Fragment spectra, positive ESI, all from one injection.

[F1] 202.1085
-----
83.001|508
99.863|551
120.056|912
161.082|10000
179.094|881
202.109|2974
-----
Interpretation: Ion formula C10H12N5+; adduct and structure open. Retention time: 575 s.
Peaks: m/z 202.109 precursor | m/z 161.082 C8H9N4+ loss of C2H3N | m/z 120.056 C6H6N3+ loss of C4H6N2

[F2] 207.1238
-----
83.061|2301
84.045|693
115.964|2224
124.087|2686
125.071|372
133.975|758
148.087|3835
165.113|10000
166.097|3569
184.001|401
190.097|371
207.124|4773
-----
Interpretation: Ion formula C10H15N4O+; adduct and structure open. Retention time: 576 s.
Peaks: m/z 207.124 precursor | m/z 166.097 C8H12N3O+ loss of C2H3N | m/z 165.113 C8H13N4+ loss of C2H2O | m/z 148.087 C8H10N3+ loss of C2H5NO | m/z 124.087 C6H10N3+ loss of C4H5NO | m/z 84.045 C4H6NO+ | m/z 83.061 C4H7N2+

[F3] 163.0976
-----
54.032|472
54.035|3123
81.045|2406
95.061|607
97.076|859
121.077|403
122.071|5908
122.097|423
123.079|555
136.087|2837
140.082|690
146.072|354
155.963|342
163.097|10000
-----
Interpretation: Ion formula C8H11N4+; adduct and structure open. Retention time: 562 s.
Peaks: m/z 163.097 precursor | m/z 146.072 C8H8N3+ loss of NH3 | m/z 136.087 C7H10N3+ loss of HCN | m/z 122.071 C6H8N3+ loss of C2H3N | m/z 121.077 C7H9N2+ loss of CH2N2 | m/z 97.076 C5H9N2+ loss of C3H2N2 | m/z 95.061 C5H7N2+ loss of C3H4N2 | m/z 81.045 C4H5N2+ loss of C4H6N2 | m/z 54.035 C3H4N+

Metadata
Source: Homo sapiens
Acquired on: Q Exactive
Run details: extract: methanol-water (1:1); method: C18 reverse phase, ESI positive, Q Exactive; time: visit T2; treatment: anti-inflammatory diet; clinical group: rheumatoid arthritis; material: feces
Title: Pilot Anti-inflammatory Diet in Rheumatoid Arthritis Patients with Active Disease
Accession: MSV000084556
